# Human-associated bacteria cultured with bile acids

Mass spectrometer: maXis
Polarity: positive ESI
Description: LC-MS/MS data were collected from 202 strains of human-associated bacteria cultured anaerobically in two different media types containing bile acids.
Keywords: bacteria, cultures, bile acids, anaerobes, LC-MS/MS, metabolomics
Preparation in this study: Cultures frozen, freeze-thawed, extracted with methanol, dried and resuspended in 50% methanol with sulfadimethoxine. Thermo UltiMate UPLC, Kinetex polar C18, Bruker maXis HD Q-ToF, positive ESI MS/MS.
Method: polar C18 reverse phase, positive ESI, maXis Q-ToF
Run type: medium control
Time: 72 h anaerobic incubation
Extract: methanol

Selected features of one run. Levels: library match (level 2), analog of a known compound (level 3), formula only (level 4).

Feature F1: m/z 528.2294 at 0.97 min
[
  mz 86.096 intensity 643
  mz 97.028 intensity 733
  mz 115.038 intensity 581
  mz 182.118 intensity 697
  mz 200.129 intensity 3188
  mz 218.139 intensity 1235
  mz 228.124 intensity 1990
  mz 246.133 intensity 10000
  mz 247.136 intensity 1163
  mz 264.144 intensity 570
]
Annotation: Composition C21H38NO14+; not identified further.
Assigned peaks: m/z 264.144 C11H22NO6+ | m/z 246.133 C11H20NO5+ | m/z 228.124 C11H18NO4+ | m/z 218.139 C10H20NO4+ | m/z 200.129 C10H18NO3+ | m/z 182.118 C10H16NO2+ | m/z 115.038 C5H7O3+ | m/z 97.028 C5H5O2+ | m/z 86.096 C5H12N+

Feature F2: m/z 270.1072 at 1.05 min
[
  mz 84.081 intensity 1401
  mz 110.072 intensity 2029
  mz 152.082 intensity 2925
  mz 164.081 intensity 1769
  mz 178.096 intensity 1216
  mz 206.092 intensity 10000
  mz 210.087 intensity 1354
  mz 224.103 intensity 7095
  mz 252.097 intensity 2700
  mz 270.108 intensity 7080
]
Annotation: Composition C11H16N3O5+; not identified further.
Assigned peaks: m/z 270.108 C11H16N3O5+ (precursor) | m/z 252.097 C11H14N3O4+ loss of H2O | m/z 224.103 C10H14N3O3+ loss of CH2O2 | m/z 210.087 C9H12N3O3+ loss of C2H4O2 | m/z 206.092 C10H12N3O2+ loss of CH2O2 + H2O | m/z 164.081 C8H10N3O+ | m/z 152.082 C7H10N3O+ | m/z 84.081 C5H10N+

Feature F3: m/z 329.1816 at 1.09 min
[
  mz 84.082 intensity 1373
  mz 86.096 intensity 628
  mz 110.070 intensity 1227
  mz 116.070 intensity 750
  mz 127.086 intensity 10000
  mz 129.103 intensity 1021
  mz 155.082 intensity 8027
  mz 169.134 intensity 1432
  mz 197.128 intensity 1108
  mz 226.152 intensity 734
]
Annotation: Likely formula C14H24N4O5 ([M+H]+, ion C14H25N4O5+).
Candidates for C14H24N4O5 [M+H]+, with the chance of each: 0.13 CC(C)C(NC(=O)C1CCCN1C(=O)CN)C(=O)NCC(=O)O (in silico) | 0.87 something else
Assigned peaks: m/z 197.128 C10H17N2O2+ | m/z 169.134 C9H17N2O+ | m/z 155.082 C7H11N2O2+ | m/z 129.103 C6H13N2O+ | m/z 127.086 C6H11N2O+ | m/z 110.070 C5H8N3+ | m/z 86.096 C5H12N+ | m/z 84.082 C5H10N+

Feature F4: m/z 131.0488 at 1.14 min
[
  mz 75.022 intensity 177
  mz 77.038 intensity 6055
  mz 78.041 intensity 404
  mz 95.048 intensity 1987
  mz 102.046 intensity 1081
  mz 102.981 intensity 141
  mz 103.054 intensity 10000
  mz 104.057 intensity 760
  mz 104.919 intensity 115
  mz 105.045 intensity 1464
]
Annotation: Composition C9H7O+; not identified further.
Assigned peaks: m/z 103.054 C8H7+ loss of CO | m/z 102.046 C8H6+• | m/z 77.038 C6H5+ loss of C3H2O

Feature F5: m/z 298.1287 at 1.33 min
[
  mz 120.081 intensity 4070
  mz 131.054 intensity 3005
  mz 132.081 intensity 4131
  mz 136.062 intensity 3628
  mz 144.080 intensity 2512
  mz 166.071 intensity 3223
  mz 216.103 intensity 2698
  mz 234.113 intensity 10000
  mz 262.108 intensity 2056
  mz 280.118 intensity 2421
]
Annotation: Likely formula C14H19NO6 ([M+H]+, ion C14H20NO6+).
Candidates for C14H19NO6 [M+H]+, with the chance of each: 0.38 O=C(O)C(Cc1ccccc1)NCC1(O)OCC(O)C1O | 0.03 O=CC(O)C(O)C(O)CNC(Cc1ccccc1)C(=O)O (in silico) | 0.59 something else
Assigned peaks: m/z 280.118 C14H18NO5+ loss of H2O | m/z 262.108 C14H16NO4+ loss of 2 H2O | m/z 234.113 C13H16NO3+ loss of CH2O2 + H2O | m/z 216.103 C13H14NO2+ loss of CH6O4 | m/z 166.071 C5H12NO5+ | m/z 144.080 C10H10N+ | m/z 132.081 C9H10N+ | m/z 120.081 C8H10N+

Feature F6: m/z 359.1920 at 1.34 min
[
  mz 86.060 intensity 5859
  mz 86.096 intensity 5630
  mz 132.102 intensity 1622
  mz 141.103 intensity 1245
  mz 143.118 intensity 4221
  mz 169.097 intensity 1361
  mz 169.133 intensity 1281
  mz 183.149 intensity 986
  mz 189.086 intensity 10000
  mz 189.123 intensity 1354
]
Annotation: Likely formula C15H26N4O6 ([M+H]+, ion C15H27N4O6+).
Candidates for C15H26N4O6 [M+H]+, with the chance of each: 0.10 CC(C)CC(NC(=O)CN)C(=O)N1CC(O)CC1C(=O)NCC(=O)O (in silico) | 0.04 CCC(C)C(NC(=O)CN)C(=O)N1CC(O)CC1C(=O)NCC(=O)O (in silico) | 0.86 something else
Assigned peaks: m/z 189.123 C8H17N2O3+ | m/z 189.086 C7H13N2O4+ | m/z 183.149 C10H19N2O+ | m/z 169.133 C9H17N2O+ | m/z 169.097 C8H13N2O2+ | m/z 143.118 C7H15N2O+ | m/z 141.103 C7H13N2O+ | m/z 132.102 C6H14NO2+ | m/z 86.096 C5H12N+ | m/z 86.060 C4H8NO+

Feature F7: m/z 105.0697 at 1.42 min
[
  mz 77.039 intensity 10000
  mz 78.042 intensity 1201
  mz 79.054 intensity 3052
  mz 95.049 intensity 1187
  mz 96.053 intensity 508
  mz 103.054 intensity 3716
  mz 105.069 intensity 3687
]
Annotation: Composition C8H9+; not identified further. May be an in-source fragment.
Assigned peaks: m/z 105.069 C8H9+ (precursor) | m/z 79.054 C6H7+ loss of C2H2 | m/z 77.039 C6H5+ loss of C2H4

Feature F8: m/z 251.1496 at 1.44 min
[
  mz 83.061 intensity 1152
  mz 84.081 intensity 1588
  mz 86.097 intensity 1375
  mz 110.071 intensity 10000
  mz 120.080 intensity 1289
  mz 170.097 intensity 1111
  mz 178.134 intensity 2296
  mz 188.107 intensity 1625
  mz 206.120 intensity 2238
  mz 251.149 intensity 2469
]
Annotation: Likely formula C12H18N4O2 ([M+H]+, ion C12H19N4O2+).
Candidates, with the chance of each: 0.40 Cyclo(histidyl-leucyl), CC(C)CC1NC(=O)C(Cc2cnc[nH]2)NC1=O as [M+H]+ | 0.07 Histidinyl-Leucine, CC(C)CC(NC(=O)C(N)Cc1c[nH]cn1)C(=O)O as [M+H-H2O]+ | 0.05 CCC(C)C1NC(=O)C(Cc2cnc[nH]2)NC1=O as [M+H]+ (in silico) | 0.48 something else
Assigned peaks: m/z 251.149 C12H19N4O2+ (precursor) | m/z 178.134 C10H16N3+ loss of C2H3NO2 | m/z 120.080 C8H10N+ | m/z 110.071 C5H8N3+ | m/z 86.097 C5H12N+ | m/z 84.081 C5H10N+ | m/z 83.061 C4H7N2+

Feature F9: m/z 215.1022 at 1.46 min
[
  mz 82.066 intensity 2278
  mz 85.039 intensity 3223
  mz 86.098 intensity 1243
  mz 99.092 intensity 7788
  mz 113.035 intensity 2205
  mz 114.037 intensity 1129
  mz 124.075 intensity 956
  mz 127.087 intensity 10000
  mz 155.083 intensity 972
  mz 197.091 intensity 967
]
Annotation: Likely formula C9H14N2O4 ([M+H]+, ion C9H15N2O4+).
Candidates for C9H14N2O4 [M+H]+, with the chance of each: 0.16 Cairomycin A, CC(C)C1NC(=O)C(CC(=O)O)NC1=O | 0.84 something else
Assigned peaks: m/z 197.091 C9H13N2O3+ loss of H2O | m/z 127.087 C6H11N2O+ loss of C3H4O3 | m/z 124.075 C7H10NO+ loss of C2H5NO3 | m/z 113.035 C4H5N2O2+ | m/z 99.092 C5H11N2+ | m/z 85.039 C3H5N2O+ | m/z 82.066 C5H8N+

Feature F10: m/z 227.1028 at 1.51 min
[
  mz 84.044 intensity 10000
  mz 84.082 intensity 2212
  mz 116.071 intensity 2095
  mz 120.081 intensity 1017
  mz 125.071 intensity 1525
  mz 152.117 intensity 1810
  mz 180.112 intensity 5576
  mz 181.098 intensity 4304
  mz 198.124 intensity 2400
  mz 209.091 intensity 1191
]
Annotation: Likely formula C10H14N2O4 ([M+H]+, ion C10H15N2O4+).
Assigned peaks: m/z 181.098 C9H13N2O2+ loss of CH2O2 | m/z 125.071 C6H9N2O+ | m/z 120.081 C8H10N+ | m/z 116.071 C5H10NO2+ | m/z 84.082 C5H10N+ | m/z 84.044 C4H6NO+

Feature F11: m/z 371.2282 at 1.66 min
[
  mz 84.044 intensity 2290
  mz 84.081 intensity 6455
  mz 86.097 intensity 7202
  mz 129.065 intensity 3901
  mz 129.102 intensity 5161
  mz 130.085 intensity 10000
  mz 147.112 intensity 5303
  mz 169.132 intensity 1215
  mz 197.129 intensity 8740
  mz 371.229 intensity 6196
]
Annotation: Composition C17H31N4O5+; not identified further. Likely class: Polypeptides.
Candidates, with the chance of each: 0.21 Pyroglutamylisoleucyllysine, CCC(C)C(NC(=O)C1CCC(=O)N1)C(=O)NC(CCCCN)C(=O)O as [M+H]+ | 0.07 PyroGlu-Leu-Lys, CC(C)CC(NC(=O)C1CCC(=O)N1)C(=O)NC(CCCCN)C(=O)O as [M+H]+ | 0.04 glutamylisoleucyllysine, CCC(C)C(NC(=O)C(N)CCC(=O)O)C(=O)NC(CCCCN)C(=O)O as [M+H-H2O]+ | 0.04 glutamylleucyllysine, CC(C)CC(NC(=O)C(N)CCC(=O)O)C(=O)NC(CCCCN)C(=O)O as [M+H-H2O]+ | 0.64 something else
Assigned peaks: m/z 371.229 C17H31N4O5+ (precursor) | m/z 147.112 C6H15N2O2+ | m/z 129.102 C6H13N2O+ | m/z 129.065 C5H9N2O2+ | m/z 86.097 C5H12N+ | m/z 84.081 C5H10N+ | m/z 84.044 C4H6NO+

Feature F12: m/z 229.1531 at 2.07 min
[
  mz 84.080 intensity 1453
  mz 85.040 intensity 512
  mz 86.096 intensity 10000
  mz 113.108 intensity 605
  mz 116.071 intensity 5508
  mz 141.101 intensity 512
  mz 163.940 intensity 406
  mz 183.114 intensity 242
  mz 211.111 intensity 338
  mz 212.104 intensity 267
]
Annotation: Likely formula C11H20N2O3 ([M+H]+, ion C11H21N2O3+).
Candidates for C11H20N2O3 [M+H]+, with the chance of each: 0.17 H-Ile-Pro-OH, CCC(C)C(N)C(=O)N1CCCC1C(=O)O | 0.14 Leucylproline, CC(C)CC(N)C(=O)N1CCCC1C(=O)O | 0.69 something else
Assigned peaks: m/z 116.071 C5H10NO2+ | m/z 86.096 C5H12N+ | m/z 85.040 C3H5N2O+ | m/z 84.080 C5H10N+

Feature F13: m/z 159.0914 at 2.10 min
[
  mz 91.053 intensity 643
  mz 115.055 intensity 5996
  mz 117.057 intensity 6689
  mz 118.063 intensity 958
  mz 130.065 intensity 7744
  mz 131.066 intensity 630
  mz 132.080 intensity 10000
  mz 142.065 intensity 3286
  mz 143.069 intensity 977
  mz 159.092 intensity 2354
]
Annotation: Likely formula C10H10N2 ([M+H]+, ion C10H11N2+).
Candidates for C10H10N2 [M+H]+, with the chance of each: 0.39 1,2,3,4-tetrahydropyrrolo[2,3-b]indole, c1ccc2c3c([nH]c2c1)NCC3 | 0.10 3-(aziridin-2-yl)-1H-indole, c1ccc2c(C3CN3)c[nH]c2c1 | 0.06 2-(1H-indol-3-yl)ethanimine, N=CCc1c[nH]c2ccccc12 | 0.45 something else
Assigned peaks: m/z 159.092 C10H11N2+ (precursor) | m/z 142.065 C10H8N+ loss of NH3 | m/z 132.080 C9H10N+ loss of HCN | m/z 130.065 C9H8N+ loss of CH3N | m/z 117.057 C8H7N+• | m/z 115.055 C9H7+ loss of CH4N2

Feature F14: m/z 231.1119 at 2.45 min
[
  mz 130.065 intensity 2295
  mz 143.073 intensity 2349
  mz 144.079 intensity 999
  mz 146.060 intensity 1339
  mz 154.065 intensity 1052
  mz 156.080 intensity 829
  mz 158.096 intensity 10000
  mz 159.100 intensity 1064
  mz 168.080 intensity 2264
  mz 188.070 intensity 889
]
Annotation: Level 2: Tetrahydroharman-3-carboxylic acid | C13H14N2O2 | [M+H]+ | CC1NC(C(=O)O)Cc2c1[nH]c1ccccc21.
Assigned peaks: m/z 188.070 C11H10NO2+ loss of C2H5N | m/z 168.080 C12H10N+ loss of CH5NO2 | m/z 158.096 C11H12N+ loss of C2H3NO2 | m/z 156.080 C11H10N+ loss of C2H5NO2 | m/z 154.065 C11H8N+ loss of C2H7NO2 | m/z 146.060 C9H8NO+ loss of C4H7NO | m/z 143.073 C10H9N+• | m/z 130.065 C9H8N+ indolylmethyl (quinolinium)

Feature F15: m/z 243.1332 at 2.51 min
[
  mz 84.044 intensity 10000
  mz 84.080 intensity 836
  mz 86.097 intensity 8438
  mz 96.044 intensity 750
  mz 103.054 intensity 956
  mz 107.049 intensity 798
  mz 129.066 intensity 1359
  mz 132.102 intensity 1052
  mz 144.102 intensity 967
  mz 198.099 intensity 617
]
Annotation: Composition C11H19N2O4+; not identified further. Likely class: Carboxylic acids and derivatives.
Assigned peaks: m/z 144.102 C7H14NO2+ loss of C4H5NO2 | m/z 132.102 C6H14NO2+ | m/z 129.066 C5H9N2O2+ | m/z 107.049 C7H7O+ | m/z 103.054 C8H7+ | m/z 96.044 C5H6NO+ | m/z 86.097 C5H12N+ | m/z 84.080 C5H10N+ | m/z 84.044 C4H6NO+

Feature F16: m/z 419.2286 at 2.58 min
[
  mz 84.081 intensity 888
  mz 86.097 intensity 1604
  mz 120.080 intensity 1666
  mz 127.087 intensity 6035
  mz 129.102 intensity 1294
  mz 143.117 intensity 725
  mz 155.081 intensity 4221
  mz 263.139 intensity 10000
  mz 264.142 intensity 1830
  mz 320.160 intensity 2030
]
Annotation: Likely formula C21H30N4O5 ([M+H]+, ion C21H31N4O5+).
Candidates for C21H30N4O5 [M+H]+, with the chance of each: 0.22 CC(C)C(N)C(=O)NCC(=O)N1CCCC1C(=O)NC(Cc1ccccc1)C(=O)O (in silico) | 0.78 something else
Assigned peaks: m/z 320.160 C16H22N3O4+ loss of C5H9NO | m/z 263.139 C14H19N2O3+ | m/z 155.081 C7H11N2O2+ | m/z 143.117 C7H15N2O+ | m/z 129.102 C6H13N2O+ | m/z 127.087 C6H11N2O+ | m/z 120.080 C8H10N+ | m/z 86.097 C5H12N+ | m/z 84.081 C5H10N+

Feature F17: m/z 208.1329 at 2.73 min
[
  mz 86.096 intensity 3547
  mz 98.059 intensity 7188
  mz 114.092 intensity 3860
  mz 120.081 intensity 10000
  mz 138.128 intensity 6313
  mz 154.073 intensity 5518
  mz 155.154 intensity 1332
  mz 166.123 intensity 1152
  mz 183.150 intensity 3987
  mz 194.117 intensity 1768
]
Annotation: Composition C12H18NO2+; not identified further.
Assigned peaks: m/z 194.117 C11H16NO2+ loss of CH2 | m/z 166.123 C10H16NO+ loss of C2H2O | m/z 138.128 C9H16N+ loss of C3H2O2 | m/z 120.081 C8H10N+ loss of C4H8O2 | m/z 114.092 C6H12NO+ loss of C6H6O | m/z 98.059 C5H8NO+ | m/z 86.096 C5H12N+

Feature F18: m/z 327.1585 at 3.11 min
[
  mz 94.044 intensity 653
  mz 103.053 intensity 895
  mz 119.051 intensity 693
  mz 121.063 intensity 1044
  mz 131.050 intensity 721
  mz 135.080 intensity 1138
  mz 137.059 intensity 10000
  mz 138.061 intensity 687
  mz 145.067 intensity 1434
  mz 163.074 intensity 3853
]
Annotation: Composition C20H23O4+; not identified further.
Candidates for C20H26O6 [M+H-2H2O]+, with the chance of each: 0.20 Secoisolariciresinol, COc1cc(CC(CO)C(CO)Cc2ccc(O)c(OC)c2)ccc1O | 0.80 something else
Assigned peaks: m/z 137.059 C8H9O2+ | m/z 135.080 C9H11O+ | m/z 131.050 C9H7O+ | m/z 103.053 C8H7+

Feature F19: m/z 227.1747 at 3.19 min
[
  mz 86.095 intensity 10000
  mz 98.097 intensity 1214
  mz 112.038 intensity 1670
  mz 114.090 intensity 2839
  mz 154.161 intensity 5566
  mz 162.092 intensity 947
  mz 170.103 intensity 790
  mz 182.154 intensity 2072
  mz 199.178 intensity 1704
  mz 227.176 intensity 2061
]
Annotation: Composition C12H23N2O2+; not identified further. Likely class: Carboxylic acids and derivatives.
Candidates, with the chance of each: 0.20 Cyclo(L-leucyl-leucyl), CC(C)CC1NC(=O)C(CC(C)C)NC1=O as [M+H]+ | 0.08 Cyclo-(Leu-Ile), CCC(C)C1N=C(O)C(CC(C)C)N=C1O as [M+H]+ | 0.06 Leucylleucine, CC(C)CC(N)C(=O)NC(CC(C)C)C(=O)O as [M+H-H2O]+ | 0.66 something else
Assigned peaks: m/z 227.176 C12H23N2O2+ (precursor) | m/z 182.154 C11H20NO+ loss of CH3NO | m/z 114.090 C6H12NO+ | m/z 98.097 C6H12N+ | m/z 86.095 C5H12N+

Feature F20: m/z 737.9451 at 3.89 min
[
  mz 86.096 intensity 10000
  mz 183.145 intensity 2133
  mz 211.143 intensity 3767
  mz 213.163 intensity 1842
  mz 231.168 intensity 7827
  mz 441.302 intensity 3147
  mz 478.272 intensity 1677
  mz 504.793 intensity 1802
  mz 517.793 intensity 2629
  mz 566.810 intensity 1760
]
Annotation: Not annotated.
